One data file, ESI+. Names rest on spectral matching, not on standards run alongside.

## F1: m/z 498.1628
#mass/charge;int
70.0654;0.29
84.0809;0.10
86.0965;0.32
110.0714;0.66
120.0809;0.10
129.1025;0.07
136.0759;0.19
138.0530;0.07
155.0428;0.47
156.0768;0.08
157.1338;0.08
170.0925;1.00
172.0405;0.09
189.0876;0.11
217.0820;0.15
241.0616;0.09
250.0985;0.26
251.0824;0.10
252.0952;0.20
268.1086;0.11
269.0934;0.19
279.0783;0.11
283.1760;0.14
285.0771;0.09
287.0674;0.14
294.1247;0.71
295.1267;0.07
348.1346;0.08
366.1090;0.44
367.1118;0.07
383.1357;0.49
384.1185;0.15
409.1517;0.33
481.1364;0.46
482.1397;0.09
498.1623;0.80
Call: Likely formula C18H29N5O8S ([M+Na]+, ion C18H29N5NaO8S+). Class: Carboxylic acids and derivatives. Another ion of the same compound would help confirm this. Confidence 0.92. Retention time: 34 s.
Fragment ions: 498.1623: C18H29N5NaO8S+ (precursor); 481.1364: C18H26N4NaO8S+; 409.1517: C16H26N4NaO5S+; 384.1185: C11H22N5O8S+; 383.1357: C14H24N4NaO5S+; 279.0783: C11H16N2NaO3S+; 217.0820: C8H13N2O5+; 189.0876: C7H13N2O4+; 170.0925: C7H12N3O2+; 157.1338: C8H17N2O+; 156.0768: C6H10N3O2+; 155.0428: C4H8N2NaO3+; 138.0530: C5H9NNaO2+; 136.0759: C8H10NO+; 129.1025: C6H13N2O+; 120.0809: C8H10N+; 110.0714: C5H8N3+; 86.0965: C5H12N+; 84.0809: C5H10N+; 70.0654: C4H8N+

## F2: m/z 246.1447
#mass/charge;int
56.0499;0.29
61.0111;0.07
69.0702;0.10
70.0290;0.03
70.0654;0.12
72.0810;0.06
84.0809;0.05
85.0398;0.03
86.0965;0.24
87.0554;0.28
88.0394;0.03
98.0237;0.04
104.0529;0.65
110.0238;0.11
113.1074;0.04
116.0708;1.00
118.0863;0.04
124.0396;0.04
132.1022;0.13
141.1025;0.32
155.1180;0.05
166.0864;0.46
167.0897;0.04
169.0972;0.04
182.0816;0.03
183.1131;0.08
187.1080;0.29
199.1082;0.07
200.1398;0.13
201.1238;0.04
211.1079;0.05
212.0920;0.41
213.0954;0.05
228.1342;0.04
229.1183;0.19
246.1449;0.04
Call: Likely formula C10H19N3O4 ([M+H]+, ion C10H20N3O4+). Class: Carboxylic acids and derivatives. Confidence 1.00. Retention time: 34 s.
Fragment ions: 246.1449: C10H20N3O4+ (precursor); 229.1183: C10H17N2O4+; 211.1079: C10H15N2O3+; 201.1238: C9H17N2O3+; 200.1398: C9H18N3O2+; 199.1082: C9H15N2O3+; 187.1080: C8H15N2O3+; 183.1131: C9H15N2O2+; 169.0972: C8H13N2O2+; 166.0864: C9H12NO2+; 155.1180: C8H15N2O+; 141.1025: C7H13N2O+; 132.1022: C6H14NO2+; 124.0396: C6H6NO2+; 116.0708: C5H10NO2+; 113.1074: C6H13N2+; 110.0238: C5H4NO2+; 98.0237: C4H4NO2+; 87.0554: C3H7N2O+; 86.0965: C5H12N+; 84.0809: C5H10N+; 72.0810: C4H10N+; 70.0654: C4H8N+; 69.0702: C5H9+; 56.0499: C3H6N+
Candidates for C10H19N3O4 [M+H]+, with the chance of each: Asparaginyl-Isoleucine, CCC(C)C(NC(=O)C(N)CC(N)=O)C(=O)O: 0.07; Asn-Leu, CC(C)CC(NC(=O)C(N)CC(N)=O)C(=O)O: 0.05; something else: 0.88

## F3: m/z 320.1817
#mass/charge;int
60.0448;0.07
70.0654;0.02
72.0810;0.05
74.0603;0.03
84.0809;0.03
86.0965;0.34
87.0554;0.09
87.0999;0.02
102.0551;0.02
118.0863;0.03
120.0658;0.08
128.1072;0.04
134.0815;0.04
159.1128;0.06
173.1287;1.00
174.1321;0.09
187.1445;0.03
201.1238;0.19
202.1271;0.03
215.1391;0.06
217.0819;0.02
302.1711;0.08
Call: Likely formula C13H25N3O6 ([M+H]+, ion C13H26N3O6+). Confidence 0.99. Retention time: 34 s.
Fragment ions: 302.1711: C13H24N3O5+; 215.1391: C10H19N2O3+; 201.1238: C9H17N2O3+; 173.1287: C8H17N2O2+; 159.1128: C7H15N2O2+; 134.0815: C5H12NO3+; 120.0658: C4H10NO3+; 87.0554: C3H7N2O+; 86.0965: C5H12N+; 72.0810: C4H10N+; 60.0448: C2H6NO+
Candidates for C13H25N3O6 [M+H]+, with the chance of each: Ser-Leu-Thr, CC(C)CC(NC(=O)C(N)CO)C(=O)NC(C(=O)O)C(C)O: 0.30; Ser-Ile-Thr, CCC(C)C(NC(=O)C(N)CO)C(=O)NC(C(=O)O)C(C)O: 0.12; something else: 0.58

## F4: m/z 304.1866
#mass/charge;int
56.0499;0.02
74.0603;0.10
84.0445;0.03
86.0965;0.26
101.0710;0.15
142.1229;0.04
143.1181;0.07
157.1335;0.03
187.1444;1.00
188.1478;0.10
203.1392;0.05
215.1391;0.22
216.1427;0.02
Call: Likely formula C13H25N3O5 ([M+H]+, ion C13H26N3O5+). Class: Polypeptides. Confidence 1.00. Retention time: 34 s.
Fragment ions: 215.1391: C10H19N2O3+; 203.1392: C9H19N2O3+; 187.1444: C9H19N2O2+; 143.1181: C7H15N2O+; 101.0710: C4H9N2O+; 86.0965: C5H12N+; 74.0603: C3H8NO+
Candidates for C13H25N3O5 [M+H]+, with the chance of each: Thr-Leu-Ala, CC(C)CC(NC(=O)C(N)C(C)O)C(=O)NC(C)C(=O)O: 0.29; Thr-Ile-Ala, CCC(C)C(NC(=O)C(N)C(C)O)C(=O)NC(C)C(=O)O: 0.12; something else: 0.59

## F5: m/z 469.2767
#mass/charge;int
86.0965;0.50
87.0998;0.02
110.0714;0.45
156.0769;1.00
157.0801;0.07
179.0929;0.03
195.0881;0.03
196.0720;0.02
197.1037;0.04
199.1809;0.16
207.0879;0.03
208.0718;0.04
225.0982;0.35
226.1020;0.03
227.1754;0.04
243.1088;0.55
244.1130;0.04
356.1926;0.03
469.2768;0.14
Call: The ion is C21H37N6O6+. Confidence 1.00. Retention time: 35 s.
Fragment ions: 469.2768: C21H37N6O6+ (precursor); 243.1088: C9H15N4O4+; 227.1754: C12H23N2O2+; 225.0982: C9H13N4O3+; 199.1809: C11H23N2O+; 197.1037: C8H13N4O2+; 156.0769: C6H10N3O2+; 110.0714: C5H8N3+; 86.0965: C5H12N+

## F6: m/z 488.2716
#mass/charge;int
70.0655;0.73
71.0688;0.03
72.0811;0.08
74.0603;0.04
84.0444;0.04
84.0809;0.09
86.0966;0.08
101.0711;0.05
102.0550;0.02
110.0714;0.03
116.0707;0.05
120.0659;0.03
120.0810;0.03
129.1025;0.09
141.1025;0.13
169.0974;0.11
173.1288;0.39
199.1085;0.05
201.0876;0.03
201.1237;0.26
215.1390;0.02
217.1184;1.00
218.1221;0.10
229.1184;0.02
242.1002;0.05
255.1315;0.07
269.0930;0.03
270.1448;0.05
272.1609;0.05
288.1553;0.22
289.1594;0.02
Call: Likely formula C21H37N5O8 ([M+H]+, ion C21H38N5O8+). Class: Polypeptides. Confidence 0.99. Retention time: 36 s.
Fragment ions: 288.1553: C12H22N3O5+; 272.1609: C12H22N3O4+; 270.1448: C12H20N3O4+; 217.1184: C9H17N2O4+; 201.1237: C9H17N2O3+; 199.1085: C9H15N2O3+; 173.1288: C8H17N2O2+; 169.0974: C8H13N2O2+; 141.1025: C7H13N2O+; 129.1025: C6H13N2O+; 116.0707: C5H10NO2+; 101.0711: C4H9N2O+; 86.0966: C5H12N+; 84.0809: C5H10N+; 84.0444: C4H6NO+; 72.0811: C4H10N+; 70.0655: C4H8N+

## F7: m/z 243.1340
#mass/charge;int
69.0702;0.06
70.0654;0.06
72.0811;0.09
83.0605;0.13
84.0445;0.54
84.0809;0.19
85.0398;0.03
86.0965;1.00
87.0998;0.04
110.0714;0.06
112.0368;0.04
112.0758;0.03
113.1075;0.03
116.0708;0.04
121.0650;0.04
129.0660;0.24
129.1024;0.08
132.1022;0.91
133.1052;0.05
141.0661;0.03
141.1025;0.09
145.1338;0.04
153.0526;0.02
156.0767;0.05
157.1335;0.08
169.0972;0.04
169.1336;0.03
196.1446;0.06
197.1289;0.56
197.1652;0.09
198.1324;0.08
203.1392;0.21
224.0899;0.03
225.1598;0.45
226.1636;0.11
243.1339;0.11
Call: The ion is C11H19N2O4+. Class: Carboxylic acids and derivatives. Confidence 1.00. Retention time: 36 s.
Fragment ions: 243.1339: C11H19N2O4+ (precursor); 197.1289: C10H17N2O2+; 169.0972: C8H13N2O2+; 157.1335: C8H17N2O+; 141.1025: C7H13N2O+; 132.1022: C6H14NO2+; 129.1024: C6H13N2O+; 129.0660: C5H9N2O2+; 121.0650: C8H9O+; 116.0708: C5H10NO2+; 86.0965: C5H12N+; 84.0809: C5H10N+; 84.0445: C4H6NO+; 83.0605: C4H7N2+; 72.0811: C4H10N+; 70.0654: C4H8N+; 69.0702: C5H9+

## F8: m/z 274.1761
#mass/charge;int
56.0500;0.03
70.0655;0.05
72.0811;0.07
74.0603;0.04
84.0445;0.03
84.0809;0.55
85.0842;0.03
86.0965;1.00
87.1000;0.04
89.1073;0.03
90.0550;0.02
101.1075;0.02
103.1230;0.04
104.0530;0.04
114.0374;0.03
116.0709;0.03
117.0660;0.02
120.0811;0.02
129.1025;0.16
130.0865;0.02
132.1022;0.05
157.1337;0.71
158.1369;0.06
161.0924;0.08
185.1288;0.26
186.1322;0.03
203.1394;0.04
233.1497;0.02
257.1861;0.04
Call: Likely formula C12H23N3O4 ([M+H]+, ion C12H24N3O4+). Confidence 0.98. Retention time: 37 s.
Fragment ions: 185.1288: C9H17N2O2+; 161.0924: C6H13N2O3+; 157.1337: C8H17N2O+; 132.1022: C6H14NO2+; 129.1025: C6H13N2O+; 86.0965: C5H12N+; 84.0809: C5H10N+; 74.0603: C3H8NO+; 72.0811: C4H10N+; 70.0655: C4H8N+
Candidates for C12H23N3O4 [M+H]+, with the chance of each: Ala-Leu-Ala, CC(C)CC(NC(=O)C(C)N)C(=O)NC(C)C(=O)O: 0.17; Ala-Ile-Ala, CCC(C)C(NC(=O)C(C)N)C(=O)NC(C)C(=O)O: 0.10; Ala-Ala-Ile, CCC(C)C(NC(=O)C(C)NC(=O)C(C)N)C(=O)O: 0.07; Leu-Ala-Ala, CC(C)CC(N)C(=O)NC(C)C(=O)NC(C)C(=O)O: 0.04; something else: 0.62

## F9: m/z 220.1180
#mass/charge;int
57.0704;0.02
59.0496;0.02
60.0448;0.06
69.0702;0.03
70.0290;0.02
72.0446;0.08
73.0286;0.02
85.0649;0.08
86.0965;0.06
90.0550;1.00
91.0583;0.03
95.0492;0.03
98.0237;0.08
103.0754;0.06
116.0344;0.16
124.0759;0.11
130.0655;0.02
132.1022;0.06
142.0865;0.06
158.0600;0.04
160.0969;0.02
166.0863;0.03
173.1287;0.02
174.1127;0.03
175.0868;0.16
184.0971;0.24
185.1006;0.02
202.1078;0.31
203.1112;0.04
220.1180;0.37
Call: C9H17NO5, seen as [M+H]+. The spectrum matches pantothenic acid, CC(C)(CO)C(O)C(=O)NCCC(=O)O (MSI level 2). Belongs to Organic oxygen compounds > Organooxygen compounds. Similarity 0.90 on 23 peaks. Retention time: 37 s.
Fragment ions: 220.1180: C9H18NO5+ (precursor); 202.1078: C9H16NO4+; 184.0971: C9H14NO3+; 174.1127: C8H16NO3+; 166.0863: C9H12NO2+; 160.0969: C7H14NO3+; 142.0865: C7H12NO2+; 124.0759: C7H10NO+; 116.0344: C4H6NO3+; 103.0754: C5H11O2+; 98.0237: C4H4NO2+; 95.0492: C6H7O+; 90.0550: C3H8NO2+; 86.0965: C5H12N+; 85.0649: C5H9O+; 73.0286: C3H5O2+; 72.0446: C3H6NO+; 70.0290: C3H4NO+; 69.0702: C5H9+; 59.0496: C3H7O+; 57.0704: C4H9+

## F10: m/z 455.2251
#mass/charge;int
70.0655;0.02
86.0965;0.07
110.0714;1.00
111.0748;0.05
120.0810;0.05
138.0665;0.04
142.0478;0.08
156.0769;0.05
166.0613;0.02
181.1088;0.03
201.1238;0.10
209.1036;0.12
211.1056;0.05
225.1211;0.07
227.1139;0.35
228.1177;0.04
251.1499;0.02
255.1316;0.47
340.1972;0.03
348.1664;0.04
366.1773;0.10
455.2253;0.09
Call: Likely formula C19H30N6O7 ([M+H]+, ion C19H31N6O7+). Class: Polypeptides. Confidence 0.98. Retention time: 37 s.
Fragment ions: 455.2253: C19H31N6O7+ (precursor); 366.1773: C16H24N5O5+; 227.1139: C9H15N4O3+; 209.1036: C9H13N4O2+; 201.1238: C9H17N2O3+; 156.0769: C6H10N3O2+; 138.0665: C6H8N3O+; 120.0810: C8H10N+; 110.0714: C5H8N3+; 86.0965: C5H12N+
Candidates for C19H30N6O7 [M+H]+, with the chance of each: CC(C)CC(NC(=O)C(N)CC(=O)O)C(=O)NC(Cc1cnc[nH]1)C(=O)NC(C)C(=O)O (in silico): 0.09; CCC(C)C(NC(=O)C(N)CC(=O)O)C(=O)NC(Cc1cnc[nH]1)C(=O)NC(C)C(=O)O (in silico): 0.06; something else: 0.85

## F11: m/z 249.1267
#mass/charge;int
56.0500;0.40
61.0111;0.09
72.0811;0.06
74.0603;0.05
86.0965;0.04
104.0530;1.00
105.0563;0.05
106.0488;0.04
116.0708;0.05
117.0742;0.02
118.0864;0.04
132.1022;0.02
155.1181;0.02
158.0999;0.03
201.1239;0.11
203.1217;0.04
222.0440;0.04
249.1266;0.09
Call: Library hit: met-val; C10H20N2O3S; [M+H]+; CSCCC(N)C(=O)NC(C(=O)O)C(C)C. Stereochemistry is not determined. Compound class: Carboxylic acids and derivatives. Retention time: 39 s.
Fragment ions: 249.1266: C10H21N2O3S+ (precursor); 203.1217: C9H19N2OS+; 201.1239: C9H17N2O3+; 158.0999: C8H16NS+; 155.1181: C8H15N2O+; 118.0864: C5H12NO2+; 116.0708: C5H10NO2+; 104.0530: C4H10NS+; 86.0965: C5H12N+; 74.0603: C3H8NO+; 72.0811: C4H10N+ valine immonium; 61.0111: C2H5S+; 56.0500: C3H6N+

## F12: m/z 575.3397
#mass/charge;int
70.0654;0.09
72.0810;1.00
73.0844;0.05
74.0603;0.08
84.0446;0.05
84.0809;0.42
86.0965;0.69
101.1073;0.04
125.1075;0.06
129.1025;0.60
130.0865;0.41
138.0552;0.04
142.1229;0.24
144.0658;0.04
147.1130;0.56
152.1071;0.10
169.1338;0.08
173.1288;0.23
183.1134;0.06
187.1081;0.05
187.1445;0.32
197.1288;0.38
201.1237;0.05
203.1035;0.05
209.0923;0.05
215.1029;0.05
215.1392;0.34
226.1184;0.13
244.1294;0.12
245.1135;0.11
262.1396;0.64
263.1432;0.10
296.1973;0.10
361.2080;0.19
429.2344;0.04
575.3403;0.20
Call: Likely formula C25H46N6O9 ([M+H]+, ion C25H47N6O9+). Class: Polypeptides. Confidence 1.00. Retention time: 40 s.
Fragment ions: 575.3403: C25H47N6O9+ (precursor); 429.2344: C19H33N4O7+; 361.2080: C15H29N4O6+; 296.1973: C15H26N3O3+; 262.1396: C10H20N3O5+; 245.1135: C10H17N2O5+; 244.1294: C10H18N3O4+; 226.1184: C10H16N3O3+; 215.1392: C10H19N2O3+; 215.1029: C9H15N2O4+; 209.0923: C10H13N2O3+; 201.1237: C9H17N2O3+; 197.1288: C10H17N2O2+; 187.1445: C9H19N2O2+; 187.1081: C8H15N2O3+; 183.1134: C9H15N2O2+; 173.1288: C8H17N2O2+; 169.1338: C9H17N2O+; 152.1071: C9H14NO+; 147.1130: C6H15N2O2+; 142.1229: C8H16NO+; 138.0552: C7H8NO2+; 130.0865: C6H12NO2+; 129.1025: C6H13N2O+; 125.1075: C7H13N2+; 86.0965: C5H12N+; 84.0809: C5H10N+; 84.0446: C4H6NO+; 74.0603: C3H8NO+; 72.0810: C4H10N+; 70.0654: C4H8N+

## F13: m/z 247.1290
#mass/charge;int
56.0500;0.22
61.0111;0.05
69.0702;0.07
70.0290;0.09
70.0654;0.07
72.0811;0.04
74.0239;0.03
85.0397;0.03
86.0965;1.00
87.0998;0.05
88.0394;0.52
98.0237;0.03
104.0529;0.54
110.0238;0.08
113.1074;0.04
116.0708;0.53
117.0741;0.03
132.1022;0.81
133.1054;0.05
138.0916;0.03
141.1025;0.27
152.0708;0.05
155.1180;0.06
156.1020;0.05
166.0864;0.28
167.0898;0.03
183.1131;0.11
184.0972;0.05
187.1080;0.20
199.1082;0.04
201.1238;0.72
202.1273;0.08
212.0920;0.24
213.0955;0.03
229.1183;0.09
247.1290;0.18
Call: The ion is C10H19N2O5+. Confidence 1.00. Retention time: 40 s.
Fragment ions: 247.1290: C10H19N2O5+ (precursor); 229.1183: C10H17N2O4+; 212.0920: C10H14NO4+; 201.1238: C9H17N2O3+; 187.1080: C8H15N2O3+; 184.0972: C9H14NO3+; 183.1131: C9H15N2O2+; 166.0864: C9H12NO2+; 156.1020: C8H14NO2+; 155.1180: C8H15N2O+; 152.0708: C8H10NO2+; 141.1025: C7H13N2O+; 132.1022: C6H14NO2+; 116.0708: C5H10NO2+; 110.0238: C5H4NO2+; 88.0394: C3H6NO2+; 86.0965: C5H12N+; 70.0654: C4H8N+; 70.0290: C3H4NO+; 69.0702: C5H9+; 56.0500: C3H6N+

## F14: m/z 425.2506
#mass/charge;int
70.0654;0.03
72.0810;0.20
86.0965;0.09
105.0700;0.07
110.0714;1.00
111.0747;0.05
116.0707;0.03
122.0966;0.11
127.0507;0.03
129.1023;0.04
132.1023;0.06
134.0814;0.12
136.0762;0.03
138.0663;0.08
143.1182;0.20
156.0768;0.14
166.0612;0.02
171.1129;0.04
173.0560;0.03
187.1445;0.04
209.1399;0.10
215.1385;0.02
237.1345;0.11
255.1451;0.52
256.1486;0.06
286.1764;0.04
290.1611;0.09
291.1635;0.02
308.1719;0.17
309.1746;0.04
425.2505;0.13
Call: Likely formula C19H32N6O5 ([M+H]+, ion C19H33N6O5+). Class: Polypeptides. Confidence 0.98. Retention time: 43 s.
Fragment ions: 425.2505: C19H33N6O5+ (precursor); 308.1719: C14H22N5O3+; 290.1611: C14H20N5O2+; 255.1451: C11H19N4O3+; 237.1345: C11H17N4O2+; 209.1399: C10H17N4O+; 187.1445: C9H19N2O2+; 171.1129: C8H15N2O2+; 156.0768: C6H10N3O2+; 143.1182: C7H15N2O+; 138.0663: C6H8N3O+; 134.0814: C5H12NO3+; 132.1023: C6H14NO2+; 122.0966: C8H12N+; 110.0714: C5H8N3+; 105.0700: C8H9+; 86.0965: C5H12N+; 72.0810: C4H10N+

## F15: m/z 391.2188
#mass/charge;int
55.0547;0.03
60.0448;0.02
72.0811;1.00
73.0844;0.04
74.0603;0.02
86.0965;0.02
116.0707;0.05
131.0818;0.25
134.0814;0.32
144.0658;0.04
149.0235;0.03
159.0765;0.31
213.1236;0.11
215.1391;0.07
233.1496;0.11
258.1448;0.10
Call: Likely formula C16H30N4O7 ([M+H]+, ion C16H31N4O7+). Confidence 0.97. Retention time: 43 s.
Fragment ions: 258.1448: C11H20N3O4+; 233.1496: C10H21N2O4+; 215.1391: C10H19N2O3+; 213.1236: C10H17N2O3+; 159.0765: C6H11N2O3+; 134.0814: C5H12NO3+; 131.0818: C5H11N2O2+; 116.0707: C5H10NO2+; 72.0811: C4H10N+

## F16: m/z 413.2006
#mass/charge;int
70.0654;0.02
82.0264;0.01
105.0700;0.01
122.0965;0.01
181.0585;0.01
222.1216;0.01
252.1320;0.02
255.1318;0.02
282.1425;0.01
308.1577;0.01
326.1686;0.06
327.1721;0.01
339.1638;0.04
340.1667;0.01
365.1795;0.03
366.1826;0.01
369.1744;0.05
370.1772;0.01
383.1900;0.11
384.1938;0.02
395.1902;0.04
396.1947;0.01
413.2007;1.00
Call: Likely formula C16H30N4O7 ([M+Na]+, ion C16H30N4NaO7+). Confidence 0.98. Retention time: 43 s.
Fragment ions: 413.2007: C16H30N4NaO7+ (precursor); 395.1902: C16H28N4NaO6+; 383.1900: C15H28N4NaO6+; 369.1744: C14H26N4NaO6+; 365.1795: C15H26N4NaO5+; 339.1638: C13H24N4NaO5+; 326.1686: C13H25N3NaO5+; 308.1577: C13H23N3NaO4+; 282.1425: C11H21N3NaO4+; 255.1318: C10H20N2NaO4+; 252.1320: C10H19N3NaO3+; 222.1216: C9H17N3NaO2+; 181.0585: C6H10N2NaO3+; 122.0965: C8H12N+; 105.0700: C8H9+; 82.0264: C2H5NNaO+; 70.0654: C4H8N+

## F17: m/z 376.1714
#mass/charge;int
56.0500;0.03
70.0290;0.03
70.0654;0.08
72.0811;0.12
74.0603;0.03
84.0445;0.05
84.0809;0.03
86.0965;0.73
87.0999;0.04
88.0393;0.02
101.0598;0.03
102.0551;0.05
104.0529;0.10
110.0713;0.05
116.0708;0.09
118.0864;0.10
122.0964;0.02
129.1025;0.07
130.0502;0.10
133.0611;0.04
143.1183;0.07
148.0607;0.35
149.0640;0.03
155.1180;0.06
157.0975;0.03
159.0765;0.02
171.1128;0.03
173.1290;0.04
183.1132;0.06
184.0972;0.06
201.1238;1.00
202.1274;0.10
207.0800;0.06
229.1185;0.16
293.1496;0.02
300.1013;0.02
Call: Likely formula C15H25N3O8 ([M+H]+, ion C15H26N3O8+). Confidence 0.96. Retention time: 43 s.
Fragment ions: 229.1185: C10H17N2O4+; 201.1238: C9H17N2O3+; 184.0972: C9H14NO3+; 183.1132: C9H15N2O2+; 155.1180: C8H15N2O+; 148.0607: C5H10NO4+; 143.1183: C7H15N2O+; 133.0611: C4H9N2O3+; 130.0502: C5H8NO3+; 129.1025: C6H13N2O+; 118.0864: C5H12NO2+; 116.0708: C5H10NO2+; 110.0713: C5H8N3+; 102.0551: C4H8NO2+; 86.0965: C5H12N+; 84.0445: C4H6NO+; 72.0811: C4H10N+; 70.0654: C4H8N+
Candidates for C15H25N3O8 [M+H]+, with the chance of each: Asp-Ile-Glu, CCC(C)C(NC(=O)C(N)CC(=O)O)C(=O)NC(CCC(=O)O)C(=O)O: 0.07; Asp-Leu-Glu, CC(C)CC(NC(=O)C(N)CC(=O)O)C(=O)NC(CCC(=O)O)C(=O)O: 0.05; something else: 0.88

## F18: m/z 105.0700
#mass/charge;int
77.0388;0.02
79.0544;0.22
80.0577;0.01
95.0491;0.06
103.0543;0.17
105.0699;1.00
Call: The ion is C8H9+. Possibly formed in the source. Confidence 1.00. Retention time: 44 s.
Fragment ions: 105.0699: C8H9+ (precursor); 79.0544: C6H7+; 77.0388: C6H5+

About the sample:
Organism: Homo sapiens
Instrument: Q Exactive
Preparation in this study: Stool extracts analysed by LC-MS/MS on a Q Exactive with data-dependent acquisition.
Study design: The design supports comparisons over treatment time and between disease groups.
Material: feces
Time: week 2
Clinical group: Crohn's disease
Study: Untargeted Metabolomics Samples UCSD
